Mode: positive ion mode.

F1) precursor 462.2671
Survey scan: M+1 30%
mz:81.0704 i:3, mz:95.0858 i:3,
mz:105.0700 i:4 assignment:C8H9+, mz:107.0856 i:3,
mz:119.0856 i:3 assignment:C9H11+, mz:121.1012 i:3,
mz:126.0220 i:33 assignment:C2H8NO3S+, mz:133.1013 i:4 assignment:C10H13+,
mz:145.1013 i:5 assignment:C11H13+, mz:147.1169 i:7 assignment:C11H15+,
mz:157.1013 i:3 assignment:C12H13+, mz:159.1169 i:13 assignment:C12H15+,
mz:161.1326 i:13 assignment:C12H17+, mz:163.1121 i:3 assignment:C11H15O+,
mz:173.1326 i:5 assignment:C13H17+, mz:175.1120 i:3 assignment:C12H15O+,
mz:175.1482 i:6 assignment:C13H19+, mz:177.1275 i:2 assignment:C12H17O+,
mz:185.1326 i:6 assignment:C14H17+, mz:189.1275 i:3 assignment:C13H17O+,
mz:199.1482 i:9 assignment:C15H19+, mz:208.0640 i:10 assignment:C7H14NO4S+,
mz:209.1326 i:3 assignment:C16H17+, mz:211.1481 i:2 assignment:C16H19+,
mz:213.1638 i:8 assignment:C16H21+, mz:223.1483 i:4 assignment:C17H19+,
mz:227.1432 i:2 assignment:C16H19O+, mz:227.1797 i:4 assignment:C17H23+,
mz:241.1589 i:3 assignment:C17H21O+, mz:241.1951 i:3 assignment:C18H25+,
mz:295.2425 i:2, mz:300.1266 i:3 assignment:C14H22NO4S+,
mz:314.1420 i:3 assignment:C15H24NO4S+, mz:319.2420 i:14 assignment:C24H31+,
mz:337.2525 i:32 assignment:C24H33O+, mz:462.2670 i:100 assignment:C26H40NO4S+ (precursor)
Result: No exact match. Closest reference: taurohyocholic acid, CC(CCC(=O)NCCS(=O)(=O)O)C1CCC2C3C(O)C(O)C4CC(O)CCC4(C)C3CCC12C ([M+H-2H2O]+ 480.2778), shifted by -18.0106 (-H2O). Ion formula C26H40NO4S+. The formula is firmer than the structure. Observed at 12.1 min. Energy setting: 30.

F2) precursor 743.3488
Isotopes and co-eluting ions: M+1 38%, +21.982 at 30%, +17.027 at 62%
mz:70.0649 i:29 assignment:C4H8N+, mz:72.0806 i:27 assignment:C4H10N+,
mz:84.0811 i:13 assignment:C5H10N+, mz:86.0969 i:39 assignment:C5H12N+,
mz:97.0287 i:100, mz:99.0446 i:7 assignment:C5H7O2+,
mz:110.0702 i:8, mz:119.0857 i:8 assignment:C9H11+,
mz:120.0808 i:12 assignment:C8H10N+, mz:123.0798 i:8,
mz:129.1019 i:14 assignment:C6H13N2O+, mz:133.0647 i:7 assignment:C9H9O+,
mz:133.1029 i:7 assignment:C7H14FO+, mz:135.0808 i:17,
mz:136.0751 i:14, mz:137.0958 i:30 assignment:C9H13O+,
mz:147.0798 i:10, mz:149.0961 i:16 assignment:C10H13O+,
mz:161.0605 i:8, mz:161.0965 i:47,
mz:165.0912 i:62 assignment:C10H13O2+, mz:185.0055 i:8,
mz:189.1274 i:13 assignment:C13H17O+, mz:205.1221 i:12 assignment:C13H17O2+,
mz:207.1019 i:68, mz:207.1374 i:60,
mz:225.1122 i:31 assignment:C12H17O4+, mz:233.1163 i:11,
mz:257.1169 i:16, mz:261.1114 i:9,
mz:275.1294 i:37, mz:285.1117 i:11,
mz:303.1238 i:30, mz:321.1334 i:26,
mz:357.1537 i:39 assignment:C16H20F3N4O2+, mz:675.4014 i:7
Result: Best formula C36H45F3N8O6 as [M+H]+; not identified further. Observed at 12.0 min. Energy setting: 30.

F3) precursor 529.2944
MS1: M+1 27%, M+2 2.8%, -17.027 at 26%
mz:52.9141 i:3, mz:119.0855 i:4,
mz:126.0220 i:16 assignment:C2H8NO3S+, mz:157.1008 i:2,
mz:173.0960 i:3, mz:183.1167 i:2,
mz:197.1328 i:2, mz:199.1482 i:5 assignment:C15H19+,
mz:208.0640 i:4, mz:209.1325 i:86,
mz:209.2118 i:2, mz:215.1429 i:3,
mz:223.1478 i:3, mz:227.1429 i:9 assignment:C16H19O+,
mz:275.1798 i:3, mz:293.1903 i:4,
mz:315.2101 i:9, mz:333.2209 i:26,
mz:351.2317 i:34, mz:369.2422 i:5,
mz:458.2381 i:7, mz:476.2467 i:100 assignment:C26H38NO5S+ (2 H2O + NH3 lost),
mz:494.2571 i:51 assignment:C26H40NO6S+ (H2O + NH3 lost), mz:512.2682 i:26 assignment:C26H42NO7S+ (NH3 lost)
Result: C26H45N2O7S+; most likely C26H41NO7S as [M+NH4]+. No structure assigned. Observed at 12.0 min. Energy setting: 30.
Structure candidates for C26H41NO7S [M+NH4]+, most likely first: CC(CCC(=O)NCCS(=O)(=O)O)C1CCC2C3C(=O)CC4CC(=O)CCC4(C)C3CC(O)C12C (in silico): 0.13 | other: 0.87

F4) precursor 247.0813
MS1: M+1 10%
mz:55.0182 i:3, mz:59.0494 i:2,
mz:69.0336 i:26 assignment:C4H5O+, mz:81.0340 i:12 assignment:C5H5O+,
mz:85.0289 i:21 assignment:C4H5O2+, mz:97.0286 i:8 assignment:C5H5O2+,
mz:99.0441 i:6 assignment:C5H7O2+, mz:103.0391 i:14 assignment:C4H7O3+,
mz:109.0284 i:35 assignment:C6H5O2+, mz:113.0597 i:7 assignment:C6H9O2+,
mz:127.0390 i:100 assignment:C6H7O3+, mz:139.0396 i:2,
mz:145.0504 i:4, mz:169.0497 i:14 assignment:C8H9O4+ (C2H6O3 lost),
mz:187.0599 i:14 assignment:C8H11O5+ (C2H4O2 lost)
Result: Composition C10H15O7+; not identified further. Observed at 12.0 min. Energy setting: 30.
Structure candidates, most likely first: CC(=O)OC1C2COC(O2)C(OC(C)=O)C1O as [M+H]+: 0.09 | cellulose acetate, CC(=O)OCC1OC(O)C(OC(C)=O)C(O)C1O as [M+H-H2O]+: 0.05 | CC(=O)OC1C2OCC(O2)C(O)C1OC(C)=O as [M+H]+: 0.04 | CC(=O)OCC1OC(O)(COC(C)=O)C(O)C1O as [M+H-H2O]+: 0.04 | other: 0.78

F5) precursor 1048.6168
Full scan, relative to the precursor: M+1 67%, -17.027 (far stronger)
mz:126.0219 i:34 assignment:C2H8NO3S+, mz:159.1169 i:3,
mz:161.1326 i:3, mz:208.0637 i:3,
mz:319.2423 i:5, mz:337.2525 i:12,
mz:355.2630 i:6 assignment:C24H35O2+, mz:462.2672 i:26,
mz:480.2778 i:100 assignment:C26H42NO5S+, mz:481.2816 i:2,
mz:498.2884 i:25 assignment:C26H44NO6S+, mz:516.2996 i:7,
mz:1031.5903 i:6 assignment:C52H91N2O14S2+ (NH3 lost)
Result: Composition C52H94N3O14S2+; not identified further. This ion alone may not settle the call. Observed at 12.1 min. Energy setting: 30.

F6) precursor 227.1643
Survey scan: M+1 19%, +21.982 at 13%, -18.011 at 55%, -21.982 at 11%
mz:55.0547 i:14 assignment:C4H7+, mz:67.0544 i:18 assignment:C5H7+,
mz:69.0700 i:32 assignment:C5H9+, mz:81.0704 i:32 assignment:C6H9+,
mz:83.0860 i:39 assignment:C6H11+, mz:93.0703 i:28 assignment:C7H9+,
mz:95.0859 i:28 assignment:C7H11+, mz:97.0649 i:13 assignment:C6H9O+,
mz:100.1123 i:20, mz:107.0852 i:21 assignment:C8H11+,
mz:109.1015 i:20 assignment:C8H13+, mz:121.1015 i:24 assignment:C9H13+,
mz:125.0965 i:19 assignment:C8H13O+, mz:133.1019 i:28 assignment:C10H13+ (C3H10O3 lost),
mz:139.0754 i:13 assignment:C8H11O2+ (C5H12O lost), mz:145.1018 i:16 assignment:C11H13+ (C2H10O3 lost),
mz:149.1329 i:28 assignment:C11H17+ (C2H6O3 lost), mz:163.1488 i:39 assignment:C12H19+ (CH2O2 + H2O lost),
mz:169.9301 i:12, mz:173.1327 i:23 assignment:C13H17+ (3 H2O lost),
mz:191.1071 i:20, mz:191.1431 i:33 assignment:C13H19O+ (2 H2O lost),
mz:209.1169 i:21, mz:209.1531 i:100 assignment:C13H21O2+ (H2O lost),
mz:227.1652 i:40 assignment:C13H23O3+ (precursor)
Result: Composition C13H23O3+; not identified further. Observed at 12.0 min. Energy setting: 30.

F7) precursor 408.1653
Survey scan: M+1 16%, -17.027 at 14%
mz:70.0650 i:4, mz:81.0678 i:3,
mz:94.8818 i:3, mz:137.0600 i:6 assignment:C8H9O2+,
mz:149.0601 i:6 assignment:C9H9O2+, mz:163.0746 i:14 assignment:C10H11O2+,
mz:165.0546 i:23 assignment:C9H9O3+, mz:183.0658 i:6 assignment:C9H11O4+,
mz:193.0504 i:12 assignment:C10H9O4+, mz:211.0605 i:13 assignment:C10H11O5+,
mz:313.1066 i:45 assignment:C18H17O5+ (C2H9NO3 lost), mz:323.0912 i:5 assignment:C19H15O5+ (CH11NO3 lost),
mz:355.1170 i:55 assignment:C20H19O6+ (2 H2O + NH3 lost), mz:373.1284 i:100 assignment:C20H21O7+ (H2O + NH3 lost)
Result: C20H26NO8+; most likely C20H22O8 as [M+NH4]+. No structure assigned. Observed at 12.0 min. Energy setting: 30.

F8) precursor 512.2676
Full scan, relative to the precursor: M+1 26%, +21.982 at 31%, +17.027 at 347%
mz:52.9142 i:2, mz:95.0861 i:2,
mz:119.0855 i:4 assignment:C9H11+, mz:126.0220 i:22 assignment:C2H8NO3S+,
mz:157.1016 i:3, mz:171.1173 i:3,
mz:173.0964 i:3, mz:183.1169 i:3,
mz:185.1329 i:2, mz:197.1323 i:3,
mz:199.1486 i:5 assignment:C15H19+, mz:208.0640 i:6 assignment:C7H14NO4S+,
mz:209.1326 i:100 assignment:C16H17+, mz:213.1270 i:2,
mz:223.1479 i:4, mz:227.1432 i:10 assignment:C16H19O+,
mz:241.1592 i:2, mz:249.1637 i:2,
mz:275.1786 i:3, mz:293.1911 i:4,
mz:315.2113 i:11 assignment:C24H27+, mz:323.2365 i:2,
mz:333.2213 i:48 assignment:C24H29O+, mz:351.2319 i:56 assignment:C24H31O2+,
mz:369.2447 i:7, mz:458.2356 i:11 assignment:C26H36NO4S+ (3 H2O lost),
mz:476.2468 i:81 assignment:C26H38NO5S+ (2 H2O lost), mz:494.2579 i:12 assignment:C26H40NO6S+ (H2O lost)
Result: Composition C26H42NO7S+; not identified further. Class: Steroids and steroid derivatives. May be an in-source fragment of F3. Observed at 11.9 min. Energy setting: 30.

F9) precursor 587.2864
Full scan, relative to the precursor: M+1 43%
mz:343.1651 i:100 assignment:C19H23N2O4+, mz:464.2185 i:6 assignment:C26H30N3O5+,
mz:465.2260 i:7, mz:587.2866 i:57 assignment:C33H39N4O6+ (precursor)
Result: C33H39N4O6+; most likely C33H38N4O6 as [M+H]+. No structure assigned. Class: Tetrapyrroles and derivatives. Observed at 12.1 min. Energy setting: 30.
Structure candidates for C33H38N4O6 [M+H]+, most likely first: C=CC1=C(C)C(Cc2[nH]c(C=C3N=C(CC4NC(=O)C(C)=C4C=C)C(C)=C3CCC(=O)O)c(CCC(=O)O)c2C)NC1=O (in silico): 0.15 | other: 0.85

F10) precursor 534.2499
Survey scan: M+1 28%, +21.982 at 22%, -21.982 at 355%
mz:70.0651 i:3, mz:74.0603 i:5 assignment:C3H8NO+,
mz:84.0812 i:4, mz:86.0971 i:18 assignment:C5H12N+,
mz:120.0811 i:5 assignment:C8H10N+, mz:126.0218 i:5 assignment:C2H8NO3S+,
mz:148.0040 i:74, mz:152.9691 i:2,
mz:181.8073 i:3, mz:320.2454 i:4,
mz:338.2547 i:4 assignment:C16H36NO6+, mz:373.2157 i:7,
mz:391.2257 i:6, mz:409.2350 i:100 assignment:C24H34NaO4+,
mz:409.2972 i:4, mz:463.2697 i:17 assignment:C26H39O7+ (H2NNaS lost),
mz:481.2812 i:15, mz:498.2293 i:27,
mz:499.2900 i:3, mz:516.2350 i:8,
mz:534.2491 i:68 assignment:C26H41NNaO7S+ (precursor)
Result: C26H41NNaO7S+; most likely C26H41NO7S as [M+Na]+. No structure assigned. Class: Steroids and steroid derivatives. Observed at 12.0 min. Energy setting: 30.

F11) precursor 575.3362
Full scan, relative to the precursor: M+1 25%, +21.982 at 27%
mz:70.0650 i:6 assignment:C4H8N+, mz:86.0968 i:6 assignment:C5H12N+,
mz:126.0221 i:55 assignment:C2H8NO3S+, mz:159.1164 i:6 assignment:C12H15+,
mz:161.1320 i:8 assignment:C12H17+, mz:199.1477 i:5 assignment:C15H19+,
mz:208.0634 i:6, mz:244.1663 i:4,
mz:319.2412 i:10 assignment:C16H35N2O2S+, mz:337.2521 i:17 assignment:C16H37N2O3S+,
mz:355.2632 i:11, mz:462.2675 i:45 assignment:C26H40NO4S+,
mz:480.2781 i:100 assignment:C26H42NO5S+ (C2H9NO3 lost), mz:498.2873 i:12 assignment:C26H44NO6S+ (C2H7NO2 lost),
mz:518.7614 i:4, mz:522.2557 i:4
Result: C28H51N2O8S+; most likely C28H47NO8S as [M+NH4]+. No structure assigned. Class: Steroids and steroid derivatives. Observed at 12.1 min. Energy setting: 30.

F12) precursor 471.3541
mz:86.0969 i:100 assignment:C5H12N+, mz:199.1807 i:32 assignment:C11H23N2O+,
mz:227.1755 i:46 assignment:C12H23N2O2+, mz:245.1861 i:44 assignment:C12H25N2O3+,
mz:295.2390 i:3, mz:340.2598 i:19 assignment:C18H34N3O3+
Result: C24H47N4O5+; most likely C24H46N4O5 as [M+H]+. No structure assigned. Observed at 12.1 min. Energy setting: 30.

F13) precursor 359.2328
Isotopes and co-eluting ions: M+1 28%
mz:60.0448 i:3 assignment:C2H6NO+, mz:84.0812 i:13 assignment:C5H10N+,
mz:86.0968 i:4 assignment:C5H12N+, mz:101.0424 i:2,
mz:130.0864 i:6 assignment:C6H12NO2+, mz:188.1432 i:10 assignment:C13H18N+,
mz:317.2190 i:3, mz:344.9783 i:2,
mz:359.2325 i:100 assignment:C21H31N2O3+ (precursor)
Result: Level 4: C21H30N2O3 | [M+H]+. Observed at 12.0 min. Energy setting: 30.

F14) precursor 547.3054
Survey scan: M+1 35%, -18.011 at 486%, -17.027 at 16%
mz:53.0328 i:8, mz:70.0651 i:11 assignment:C4H8N+,
mz:86.0970 i:20 assignment:C5H12N+, mz:95.0857 i:10 assignment:C7H11+,
mz:111.8567 i:9, mz:126.0219 i:38 assignment:C2H8NO3S+,
mz:208.0643 i:32 assignment:C7H14NO4S+, mz:209.1341 i:21,
mz:255.1250 i:10, mz:315.2110 i:16 assignment:C16H31N2O2S+,
mz:333.2203 i:86 assignment:C16H33N2O3S+, mz:351.2334 i:57,
mz:458.2348 i:46 assignment:C26H36NO4S+ (H11NO4 lost), mz:476.2470 i:100 assignment:C26H38NO5S+ (H9NO3 lost),
mz:494.2556 i:87, mz:512.2691 i:90 assignment:C26H42NO7S+ (H2O + NH3 lost),
mz:530.2789 i:31 assignment:C26H44NO8S+ (NH3 lost)
Result: C26H47N2O8S+; most likely C26H43NO8S as [M+NH4]+. No structure assigned. Class: Steroids and steroid derivatives. Observed at 11.9 min. Energy setting: 30.

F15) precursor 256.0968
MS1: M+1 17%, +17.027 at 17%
mz:89.0602 i:2, mz:165.0697 i:3,
mz:182.0966 i:44 assignment:C13H12N+ (C2H2O3 lost), mz:210.0914 i:31 assignment:C14H12NO+ (CH2O2 lost),
mz:228.1020 i:100 assignment:C14H14NO2+ (CO lost), mz:228.1285 i:4,
mz:236.1428 i:2, mz:256.0971 i:12 assignment:C15H14NO3+ (precursor)
Result: C15H14NO3+; most likely C15H13NO3 as [M+H]+. No structure assigned. Observed at 12.0 min. Energy setting: 30.
Structure candidates for C15H13NO3 [M+H]+, most likely first: O=Cc1ccc2n1C(Cc1ccccc1)C(=O)OC2: 0.31 | other: 0.69

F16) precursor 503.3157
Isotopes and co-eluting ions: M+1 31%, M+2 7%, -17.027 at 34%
mz:66.0831 i:3, mz:70.0651 i:4 assignment:C4H8N+,
mz:86.0969 i:5 assignment:C5H12N+, mz:107.0853 i:3,
mz:126.0221 i:9 assignment:C2H8NO3S+, mz:133.1009 i:3,
mz:147.1167 i:3, mz:161.1329 i:6 assignment:C12H17+,
mz:189.1657 i:3, mz:211.0208 i:3,
mz:254.7866 i:3, mz:283.2417 i:11,
mz:307.2438 i:9, mz:325.2537 i:13 assignment:C23H33O+,
mz:347.8510 i:3, mz:450.2129 i:2,
mz:450.2672 i:100 assignment:C25H40NO4S+ (2 H2O + NH3 lost), mz:468.2782 i:9 assignment:C25H42NO5S+ (H2O + NH3 lost),
mz:503.3224 i:24
Result: [M+NH4]+ of C25H43NO6S: CC(CC(=O)NCCS(=O)(=O)O)C1CCC2C3C(O)CC4CC(O)CCC4(C)C3CCC12C, or an isomer much like it. Class: Steroids and steroid derivatives. Observed at 12.0 min. Energy setting: 30.
Structure candidates for C25H43NO6S [M+NH4]+, most likely first: CC(CC(=O)NCCS(=O)(=O)O)C1CCC2C3C(O)CC4CC(O)CCC4(C)C3CCC12C: 0.42 | CC(CC(=O)NCCS(=O)(=O)O)C1CCC2C1C(C)CC1C2C(O)CC2CC(O)CCC21C: 0.12 | CC12CCC(O)CC1CCC1C2CC(O)C2(C)C(CCCC(=O)NCCS(=O)(=O)O)CCC12: 0.06 | other: 0.40

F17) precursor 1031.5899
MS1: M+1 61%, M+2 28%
mz:126.0219 i:36 assignment:C2H8NO3S+, mz:147.1169 i:2,
mz:159.1169 i:4, mz:161.1326 i:4,
mz:199.1483 i:2, mz:208.0639 i:3,
mz:319.2419 i:6, mz:337.2524 i:12,
mz:355.2631 i:7 assignment:C24H35O2+, mz:462.2672 i:34 assignment:C26H40NO4S+,
mz:480.2778 i:100 assignment:C26H42NO5S+, mz:498.2884 i:15 assignment:C26H44NO6S+
Result: Composition C52H91N2O14S2+; not identified further. Observed at 12.1 min. Energy setting: 30.
Structure candidates for C26H45NO7S [2M+H]+, most likely first: taurohyocholic acid, CC(CCC(=O)NCCS(=O)(=O)O)C1CCC2C3C(O)C(O)C4CC(O)CCC4(C)C3CCC12C: 0.30 | other: 0.70

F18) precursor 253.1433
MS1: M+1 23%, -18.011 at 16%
mz:69.0698 i:14 assignment:C5H9+, mz:71.0490 i:12 assignment:C4H7O+,
mz:81.0705 i:23 assignment:C6H9+, mz:83.0493 i:10 assignment:C5H7O+,
mz:89.0718 i:11, mz:89.0966 i:10 assignment:C5H13O+,
mz:93.0702 i:17 assignment:C7H9+, mz:95.0861 i:12 assignment:C7H11+,
mz:105.0699 i:16 assignment:C8H9+, mz:107.0853 i:14 assignment:C8H11+,
mz:109.0648 i:19 assignment:C7H9O+, mz:119.0864 i:13 assignment:C9H11+,
mz:121.1013 i:17 assignment:C9H13+, mz:123.1170 i:36 assignment:C9H15+,
mz:147.1169 i:93 assignment:C11H15+, mz:157.1016 i:13 assignment:C12H13+ (C2H8O4 lost),
mz:165.1275 i:100 assignment:C11H17O+ (C3H4O3 lost), mz:175.1114 i:11 assignment:C12H15O+ (C2H6O3 lost),
mz:179.0713 i:14 assignment:C10H11O3+ (C4H10O lost), mz:181.0852 i:15 assignment:C10H13O3+ (C4H8O lost),
mz:183.1384 i:36 assignment:C11H19O2+ (C3H2O2 lost), mz:189.1274 i:18 assignment:C13H17O+ (CH2O2 + H2O lost),
mz:193.1236 i:15, mz:197.0805 i:36 assignment:C10H13O4+ (C4H8 lost),
mz:217.1233 i:20 assignment:C14H17O2+ (2 H2O lost), mz:229.1433 i:42,
mz:235.1327 i:51 assignment:C14H19O3+ (H2O lost), mz:253.1426 i:91 assignment:C14H21O4+ (precursor)
Result: Composition C14H21O4+; not identified further. Observed at 12.0 min. Energy setting: 30.

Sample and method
Instrument: Thermo Q Exactive Orbitrap
Preparation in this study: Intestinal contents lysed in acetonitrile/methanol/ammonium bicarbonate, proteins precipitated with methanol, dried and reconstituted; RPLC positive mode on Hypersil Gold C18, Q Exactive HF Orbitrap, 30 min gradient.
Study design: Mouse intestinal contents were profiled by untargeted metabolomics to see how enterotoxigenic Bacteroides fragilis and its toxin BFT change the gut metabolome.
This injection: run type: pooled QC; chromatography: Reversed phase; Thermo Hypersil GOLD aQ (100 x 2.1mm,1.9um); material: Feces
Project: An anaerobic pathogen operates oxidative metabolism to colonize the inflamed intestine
